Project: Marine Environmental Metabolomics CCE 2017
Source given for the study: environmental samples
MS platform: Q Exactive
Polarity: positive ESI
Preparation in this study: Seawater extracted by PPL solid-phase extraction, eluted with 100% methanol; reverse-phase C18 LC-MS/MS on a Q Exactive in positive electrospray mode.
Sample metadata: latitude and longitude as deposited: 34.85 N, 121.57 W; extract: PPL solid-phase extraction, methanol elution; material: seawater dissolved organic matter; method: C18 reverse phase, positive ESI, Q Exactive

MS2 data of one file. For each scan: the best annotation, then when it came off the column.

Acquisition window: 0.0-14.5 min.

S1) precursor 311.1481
ions = [(187.112,336,"C13H15O+ loss of C3H8O5"),(191.106,353,"C12H15O2+ loss of C4H8O4"),(205.086,627,"C12H13O3+ loss of C4H10O3"),(205.123,558,"C13H17O2+ loss of C3H6O4"),(233.117,795,"C14H17O3+ loss of C2H6O3"),(247.132,278,"C15H19O3+ loss of CH2O2 + H2O"),(251.127,349,"C14H19O4+ loss of C2H4O2"),(265.143,1000,"C15H21O4+ loss of CH2O2"),(293.138,284,"C16H21O5+ loss of H2O"),(311.147,334,"precursor")]
Annotation: Ion C16H23O6+, likely [M+H]+ of C16H22O6; structure open. tR 6.5 min.

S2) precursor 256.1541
ions = [(85.029,269,"C4H5O2+ loss of C9H17NO2"),(95.086,182,"C7H11+ loss of C6H11NO4"),(107.086,171,"C8H11+ loss of C5H11NO4"),(125.096,439,"C8H13O+ loss of C5H9NO3"),(137.096,410,"C9H13O+ loss of C4H9NO3"),(139.075,258,"C8H11O2+ loss of C5H11NO2"),(179.107,299,"C11H15O2+ loss of C2H7NO2"),(197.117,216,"C11H17O3+ loss of C2H5NO"),(221.117,471,"C13H17O3+ loss of H2O + NH3"),(239.128,1000,"C13H19O4+ loss of NH3")]
Annotation: The ion is C13H22NO4+. tR 6.1 min.

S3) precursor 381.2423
ions = [(95.049,190,"C6H7O+"),(119.086,125,"C9H11+"),(145.101,143,"C11H13+"),(147.080,109,"C10H11O+"),(151.075,113,"C9H11O2+"),(157.101,104,"C12H13+"),(161.096,134,"C11H13O+"),(173.096,288,"C12H13O+"),(201.127,108,"C14H17O+ loss of C11H16O2"),(381.243,1000,"precursor")]
Annotation: The ion is C25H33O3+. tR 7.6 min.

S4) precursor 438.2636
ions = [(105.070,83,"C8H9+"),(145.101,240,"C11H13+"),(173.096,104,"C12H13O+"),(174.128,198,"C12H16N+"),(187.112,126,"C13H15O+"),(200.107,255,"C13H14NO+"),(272.164,134,"C17H22NO2+ loss of C10H14O2"),(403.175,95),(420.255,86),(438.265,1000,"precursor")]
Annotation: Tentative composition C27H36NO4+. tR 6.4 min.

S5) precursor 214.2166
ions = [(81.070,138,"C6H9+ loss of C7H19NO"),(83.086,73,"C6H11+ loss of C7H17NO"),(95.086,194,"C7H11+ loss of C6H17NO"),(97.101,69,"C7H13+ loss of C6H15NO"),(109.101,93,"C8H13+ loss of C5H15NO"),(123.117,30),(137.132,8,"C10H17+ loss of C3H11NO"),(196.206,45,"C13H26N+ loss of H2O"),(197.190,7),(214.217,1000,"precursor")]
Annotation: Ion C13H28NO+, likely [M+H]+ of C13H27NO; structure open. tR 8.8 min.
Chance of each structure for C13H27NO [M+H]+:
  2-aminotridec-4-en-1-ol, CCCCCCCCC=CCC(N)CO 23%
  13-aminotridecan-2-one, CC(=O)CCCCCCCCCCCN 13%
  11-(oxiran-2-yl)undecan-1-amine, NCCCCCCCCCCCC1CO1 8%
  not listed 56%

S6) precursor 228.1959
ions = [(81.070,410,"C6H9+ loss of C7H17NO2"),(83.086,364,"C6H11+ loss of C7H15NO2"),(95.086,1000,"C7H11+ loss of C6H15NO2"),(97.101,290,"C7H13+ loss of C6H13NO2"),(109.101,646,"C8H13+ loss of C5H13NO2"),(119.086,195,"C9H11+ loss of C4H15NO2"),(133.101,237,"C10H13+ loss of C3H13NO2"),(147.117,146,"C11H15+ loss of C2H11NO2"),(175.148,727,"C13H19+ loss of 2 H2O + NH3"),(193.159,317,"C13H21O+ loss of H2O + NH3")]
Annotation: The ion is C13H26NO2+. Likely class: Fatty Acyls. tR 9.3 min.

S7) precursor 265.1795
ions = [(135.080,180,"C9H11O+ loss of C7H14O2"),(145.101,287,"C11H13+ loss of C5H12O3"),(149.096,96,"C10H13O+ loss of C6H12O2"),(159.117,241,"C12H15+ loss of C4H10O3"),(189.128,111,"C13H17O+ loss of C3H8O2"),(191.106,161,"C12H15O2+ loss of C4H10O"),(201.164,245,"C15H21+ loss of CH2O2 + H2O"),(205.122,95,"C13H17O2+ loss of C3H8O"),(247.169,1000,"C16H23O2+ loss of H2O"),(265.180,529,"precursor")]
Annotation: The ion is C16H25O3+. tR 9.5 min.

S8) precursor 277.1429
ions = [(95.049,102,"C6H7O+ loss of C10H14O3"),(122.036,30),(139.039,676,"C7H7O3+ loss of C9H14O"),(175.075,547,"C11H11O2+ loss of C5H10O2"),(189.127,209,"C13H17O+ loss of C3H4O3"),(217.122,40,"C14H17O2+ loss of C2H4O2"),(231.138,197,"C15H19O2+ loss of CH2O2"),(233.153,38,"C15H21O2+ loss of CO2"),(259.132,45,"C16H19O3+ loss of H2O"),(277.143,1000,"precursor")]
Annotation: The ion is C16H21O4+. tR 7.3 min.

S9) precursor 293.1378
ions = [(123.044,456,"C7H7O2+ loss of C9H14O3"),(139.039,347,"C7H7O3+ loss of C9H14O2"),(154.099,466),(187.112,233,"C13H15O+ loss of C3H6O4"),(201.127,204,"C14H17O+ loss of C2H4O4"),(215.107,214,"C14H15O2+ loss of C2H6O3"),(229.122,288,"C15H17O2+ loss of CH2O2 + H2O"),(247.133,245,"C15H19O3+ loss of CH2O2"),(275.129,496,"C16H19O4+ loss of H2O"),(293.139,1000,"precursor")]
Annotation: The ion is C16H21O5+. tR 5.8 min.

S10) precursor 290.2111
ions = [(91.054,944,"C7H7+ loss of C11H21NO2"),(105.070,204,"C8H9+ loss of C10H19NO2"),(117.070,948,"C9H9+ loss of C9H19NO2"),(129.070,250,"C10H9+ loss of C8H19NO2"),(131.086,941,"C10H11+ loss of C8H17NO2"),(143.086,259,"C11H11+ loss of C7H17NO2"),(181.101,233),(237.164,386,"C18H21+ loss of 2 H2O + NH3"),(272.201,341,"C18H26NO+ loss of H2O"),(290.211,1000,"precursor")]
Annotation: The ion is C18H28NO2+. tR 6.9 min.

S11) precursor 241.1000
ions = [(121.101,184,"C9H13+ loss of C4H5ClO2"),(135.080,147,"C9H11O+ loss of C4H7ClO"),(135.117,385,"C10H15+ loss of C3H3ClO2"),(159.117,154,"C12H15+ loss of CH3ClO2"),(163.112,143,"C11H15O+ loss of C2H3ClO"),(177.127,79,"C12H17O+ loss of CHClO"),(187.112,118,"C13H15O+ loss of H3ClO"),(205.122,139,"C13H17O2+ loss of HCl"),(223.088,154,"C13H16ClO+ loss of H2O"),(241.099,1000,"precursor")]
Annotation: The ion is C13H18ClO2+. tR 8.1 min.

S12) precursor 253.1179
ions = [(133.076,36,"C8H9N2+ loss of C4H8O4"),(134.084,17),(145.076,14),(147.055,31,"C8H7N2O+ loss of C4H10O3"),(161.071,360,"C9H9N2O+ loss of C3H8O3"),(189.066,65,"C10H9N2O2+ loss of C2H8O2"),(193.097,122,"C10H13N2O2+ loss of C2H4O2"),(194.105,101,"C10H14N2O2+•"),(221.092,199,"C11H13N2O3+ loss of CH4O"),(253.118,1000,"precursor")]
Annotation: The ion is C12H17N2O4+. tR 5.6 min.

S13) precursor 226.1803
ions = [(81.070,253,"C6H9+ loss of C7H15NO2"),(83.086,314,"C6H11+ loss of C7H13NO2"),(91.054,183,"C7H7+ loss of C6H17NO2"),(95.086,208,"C7H11+ loss of C6H13NO2"),(107.086,227,"C8H11+ loss of C5H13NO2"),(121.101,183,"C9H13+ loss of C4H11NO2"),(162.007,290),(163.149,314,"C12H19+ loss of CH5NO2"),(180.175,904,"C12H22N+ loss of CH2O2"),(226.180,1000,"precursor")]
Annotation: The ion is C13H24NO2+. tR 9.1 min.

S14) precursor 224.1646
ions = [(150.091,26),(152.107,35,"C9H14NO+ loss of C4H8O"),(155.975,25),(159.969,19),(163.099,35),(164.107,220,"C10H14NO+ loss of C3H8O"),(178.122,51,"C11H16NO+ loss of C2H6O"),(200.973,22),(206.154,668,"C13H20NO+ loss of H2O"),(224.165,1000,"precursor")]
Annotation: Ion C13H22NO2+, likely [M+H]+ of C13H21NO2; structure open. tR 8.0 min.

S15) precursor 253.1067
ions = [(105.070,254,"C8H9+ loss of C5H8O5"),(119.086,233,"C9H11+ loss of C4H6O5"),(147.081,287,"C10H11O+ loss of C3H6O4"),(149.096,218,"C10H13O+ loss of C3H4O4"),(151.076,418,"C9H11O2+ loss of C4H6O3"),(165.091,240,"C10H13O2+ loss of C3H4O3"),(179.070,1000,"C10H11O3+ loss of C3H6O2"),(193.086,524,"C11H13O3+ loss of C2H4O2"),(221.081,162,"C12H13O4+ loss of CH4O"),(225.112,967,"C12H17O4+ loss of CO")]
Annotation: The ion is C13H17O5+. tR 8.1 min.

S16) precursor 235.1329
ions = [(119.085,78,"C9H11+ loss of C5H8O3"),(123.080,84,"C8H11O+ loss of C6H8O2"),(147.117,115,"C11H15+ loss of C3H4O3"),(151.075,460,"C9H11O2+ loss of C5H8O"),(161.096,78,"C11H13O+ loss of C3H6O2"),(175.112,169,"C12H15O+ loss of C2H4O2"),(177.091,357,"C11H13O2+ loss of C3H6O"),(189.127,129,"C13H17O+ loss of CH2O2"),(217.123,116,"C14H17O2+ loss of H2O"),(235.133,1000,"precursor")]
Annotation: Ion C14H19O3+, likely [M+H]+ of C14H18O3; structure open. tR 7.2 min.

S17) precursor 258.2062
ions = [(81.070,95,"C6H9+ loss of C8H19NO3"),(83.086,71,"C6H11+ loss of C8H17NO3"),(95.086,76,"C7H11+ loss of C7H17NO3"),(107.086,65,"C8H11+ loss of C6H17NO3"),(121.101,62,"C9H13+ loss of C5H15NO3"),(163.148,201,"C12H19+ loss of C2H9NO3"),(173.133,74,"C13H17+ loss of CH11NO3"),(180.175,237,"C12H22N+ loss of C2H6O3"),(181.159,86,"C12H21O+ loss of C2H7NO2"),(226.180,1000,"C13H24NO2+ loss of CH4O")]
Annotation: The ion is C14H28NO3+. tR 9.0 min.

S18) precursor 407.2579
ions = [(95.049,208,"C6H7O+"),(105.070,161,"C8H9+"),(119.086,146,"C9H11+"),(143.086,132,"C11H11+"),(145.101,188,"C11H13+"),(157.101,159,"C12H13+"),(165.091,134,"C10H13O2+"),(171.117,157,"C13H15+"),(199.112,133,"C14H15O+"),(407.258,1000,"precursor")]
Annotation: Tentative composition C27H35O3+. tR 8.2 min.

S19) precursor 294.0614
ions = [(79.054,26),(81.070,112,"C6H9+"),(99.081,51,"C6H11O+ loss of C8H5NOS2"),(109.065,24),(127.076,42,"C7H11O2+ loss of C7H5NS2"),(167.994,1000,"C7H6NS2+ loss of C7H10O2"),(264.051,28),(276.051,175,"C14H14NOS2+ loss of H2O"),(294.061,154,"precursor")]
Annotation: Level 4: C14H15NO2S2 | [M+H]+. tR 8.7 min.

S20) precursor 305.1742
ions = [(79.054,873,"C6H7+"),(99.044,1000,"C5H7O2+"),(111.044,529,"C6H7O2+ loss of C12H18O2"),(117.070,445,"C9H9+ loss of C9H16O4"),(147.081,949,"C10H11O+ loss of C8H14O3"),(165.091,875,"C10H13O2+ loss of C8H12O2"),(177.091,289,"C11H13O2+ loss of C7H12O2"),(269.153,471),(287.165,437),(305.174,430,"precursor")]
Annotation: Level 3: related to the [M+H]+ ion of 4-Androsten-11beta-ol-3,17-dione, CC12CC(O)C3C(CCC4=CC(=O)CCC43C)C1CCC2=O, with +O -CH2 (+1.9793 Da). 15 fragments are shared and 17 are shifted. Formula C18H24O4, [M+H]+. Treat the relationship as a lead only. tR 9.1 min.

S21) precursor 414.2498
ions = [(160.087,260,"C9H10N3+"),(172.086,21,"C10H10N3+"),(228.150,28,"C14H18N3+ loss of C8H14N2O3"),(340.202,24,"C20H26N3O2+ loss of C2H6N2O"),(351.219,116,"C21H27N4O+ loss of CH5NO2"),(369.228,43,"C21H29N4O2+ loss of CH3NO"),(379.174,22),(379.215,30),(396.240,170,"C22H30N5O2+ loss of H2O"),(414.251,1000,"precursor")]
Annotation: Tentative composition C22H32N5O3+. tR 6.5 min.

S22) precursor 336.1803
ions = [(199.111,87,"C14H15O+ loss of C4H11NO4"),(213.128,122,"C15H17O+ loss of C3H9NO4"),(241.123,271,"C16H17O2+ loss of C2H9NO3"),(255.138,388,"C17H19O2+ loss of CH7NO3"),(259.097,98,"C15H15O4+ loss of C3H11NO"),(259.133,194,"C16H19O3+ loss of C2H7NO2"),(273.149,90,"C17H21O3+ loss of CH5NO2"),(283.133,154,"C18H19O3+ loss of 2 H2O + NH3"),(301.143,1000,"C18H21O4+ loss of H2O + NH3"),(319.154,844,"C18H23O5+ loss of NH3")]
Annotation: Ion C18H26NO5+, likely [M+NH4]+ of C18H22O5; structure open. tR 7.0 min.

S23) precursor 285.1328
ions = [(147.081,134,"C10H11O+ loss of C4H10O5"),(151.075,237,"C9H11O2+ loss of C5H10O4"),(165.091,164,"C10H13O2+ loss of C4H8O4"),(179.070,1000,"C10H11O3+ loss of C4H10O3"),(193.086,335,"C11H13O3+ loss of C3H8O3"),(207.102,163,"C12H15O3+ loss of C2H6O3"),(221.081,310,"C12H13O4+ loss of C2H8O2"),(225.112,992,"C12H17O4+ loss of C2H4O2"),(239.091,207,"C12H15O5+ loss of C2H6O"),(253.107,755,"C13H17O5+ loss of CH4O")]
Annotation: Ion C14H21O6+, likely [M+H]+ of C14H20O6; structure open. tR 5.9 min.

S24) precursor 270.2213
ions = [(84.081,74,"C5H10N+ loss of C14H18"),(91.054,61,"C7H7+ loss of C12H21N"),(93.070,113,"C7H9+ loss of C12H19N"),(95.073,69),(105.070,104,"C8H9+ loss of C11H19N"),(123.104,176),(124.112,113,"C8H14N+ loss of C11H14"),(136.112,930,"C9H14N+ loss of C10H14"),(145.102,66,"C11H13+ loss of C8H15N"),(270.221,1000,"precursor")]
Annotation: The ion is C19H28N+. tR 8.4 min.

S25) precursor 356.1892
ions = [(105.070,162,"C8H9+"),(121.101,248,"C9H13+"),(126.022,1000,"C2H8NO3S+"),(133.101,389,"C10H13+"),(135.117,210,"C10H15+"),(147.117,337,"C11H15+"),(189.164,165,"C14H21+ loss of C4H9NO4S"),(213.164,395,"C16H21+ loss of C2H9NO4S"),(231.175,564,"C16H23O+ loss of C2H7NO3S"),(356.190,527,"precursor")]
Annotation: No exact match. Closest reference: FA 20:4 amide of taurine ([M+H]+ 412.2516), shifted by -56.0626 (-C4H8). 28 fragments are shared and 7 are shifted. Likely C18H29NO4S, observed as [M+H]+. Most simply C4H8 fewer (shorter chain), position undetermined. The scaffold is a hypothesis. tR 8.8 min.

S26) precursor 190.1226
ions = [(86.060,11),(91.054,296,"C7H7+ loss of C5H9NO"),(98.060,41,"C5H8NO+ loss of C7H8"),(129.070,48,"C10H9+ loss of C2H7NO"),(131.086,129,"C10H11+ loss of C2H5NO"),(145.101,76,"C11H13+ loss of CH3NO"),(155.086,50,"C12H11+ loss of H2O + NH3"),(172.112,12,"C12H14N+ loss of H2O"),(173.096,83,"C12H13O+ loss of NH3"),(190.123,1000,"precursor")]
Annotation: Ion C12H16NO+, likely [M+H]+ of C12H15NO; structure open. tR 6.4 min.

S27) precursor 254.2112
ions = [(98.060,37),(101.060,1000,"C5H9O2+ loss of C10H19N"),(116.071,43,"C5H10NO2+ loss of C10H18"),(118.086,890,"C5H12NO2+ loss of C10H16"),(130.086,96,"C6H12NO2+ loss of C9H16"),(171.117,26),(180.066,30),(184.133,124,"C10H18NO2+ loss of C5H10"),(186.149,556,"C10H20NO2+ loss of C5H8"),(254.212,865,"precursor")]
Annotation: The ion is C15H28NO2+. tR 5.8 min.

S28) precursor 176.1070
ions = [(84.045,110,"C4H6NO+ loss of C7H8"),(91.054,215,"C7H7+ loss of C4H7NO"),(115.054,15),(117.070,546,"C9H9+ loss of C2H5NO"),(131.086,57,"C10H11+ loss of CH3NO"),(133.101,15),(134.096,25,"C9H12N+ loss of C2H2O"),(158.097,14),(159.081,56,"C11H11O+ loss of NH3"),(176.107,1000,"precursor")]
Annotation: Ion C11H14NO+, likely [M+H]+ of C11H13NO; structure open. tR 5.7 min.
Chance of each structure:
  O=C1CCC(Cc2ccccc2)N1 as [M+H]+ 16%
  4-amino-5-phenylpentanoic acid, NC(CCC(=O)O)Cc1ccccc1 as [M+H-H2O]+ 3%
  not listed 81%

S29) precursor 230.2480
ions = [(83.086,117,"C6H11+ loss of C8H21NO"),(97.101,73,"C7H13+ loss of C7H19NO"),(111.117,22),(212.238,1000,"C14H30N+ loss of H2O"),(230.248,176,"precursor")]
Annotation: Ion C14H32NO+, likely [M+H]+ of C14H31NO; structure open. tR 9.1 min.

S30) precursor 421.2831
ions = [(80.050,62,"C5H6N+"),(91.054,84,"C7H7+"),(93.070,56,"C7H9+"),(94.065,276,"C6H8N+"),(119.086,88,"C9H11+"),(142.026,83,"C2H9NO4P+"),(245.227,53,"C18H29+ loss of C2H13N2O5P"),(262.253,1000,"C18H32N+ loss of C2H10NO5P"),(280.264,114,"C18H34NO+ loss of C2H8NO4P"),(360.231,55,"C18H35NO4P+ loss of C2H7NO")]
Annotation: Ion C20H42N2O5P+, likely [M+H]+ of C20H41N2O5P; structure open. Likely class: Organic phosphoric acids and derivatives. tR 8.7 min.
Chance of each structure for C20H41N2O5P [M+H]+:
  CCCCCCCCCC=CCCC=CC(O)C(N)COP(=O)(O)OCCN (in silico) 16%
  not listed 84%

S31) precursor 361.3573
ions = [(81.070,717,"C6H9+"),(84.081,63,"C5H10N+"),(95.086,219,"C7H11+"),(121.101,84,"C9H13+"),(137.133,113,"C10H17+"),(140.143,245,"C9H18N+"),(157.170,168,"C9H21N2+"),(290.284,121,"C20H36N+ loss of C4H9N"),(343.190,65),(361.358,1000,"precursor")]
Annotation: Ion C24H45N2+, likely [M+H]+ of C24H44N2; structure open. tR 8.4 min.
Chance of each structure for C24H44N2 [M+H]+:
  CC(C)=CCCC(C)=CCCC(C)=CCN(CC=C(C)C)CCCCN (in silico) 21%
  not listed 79%

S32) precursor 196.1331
ions = [(105.069,26),(107.085,25),(113.964,60),(131.974,24),(150.091,102,"C9H12NO+ loss of C2H6O"),(150.127,33),(160.120,22),(164.071,34),(178.123,1000,"C11H16NO+ loss of H2O"),(196.133,930,"precursor")]
Annotation: The ion is C11H18NO2+. tR 6.0 min.

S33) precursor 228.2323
ions = [(81.070,118,"C6H9+ loss of C8H21NO"),(83.086,61,"C6H11+ loss of C8H19NO"),(95.086,177,"C7H11+ loss of C7H19NO"),(97.101,52,"C7H13+ loss of C7H17NO"),(109.101,91,"C8H13+ loss of C6H17NO"),(163.941,28),(175.148,53),(193.159,20),(210.222,43,"C14H28N+ loss of H2O"),(228.232,1000,"precursor")]
Annotation: Ion C14H30NO+, likely [M+H]+ of C14H29NO; structure open. tR 9.3 min.

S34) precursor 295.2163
ions = [(91.054,100,"C7H7+"),(111.092,17,"C6H11N2+ loss of C14H16"),(117.070,99,"C9H9+ loss of C11H18N2"),(134.096,21,"C9H12N+ loss of C11H15N"),(148.112,194,"C10H14N+ loss of C10H13N"),(202.147,48,"C13H18N2+•"),(203.155,44,"C13H19N2+ loss of C7H8"),(231.138,15),(277.143,18),(295.217,1000,"precursor")]
Annotation: The ion is C20H27N2+. tR 6.7 min.
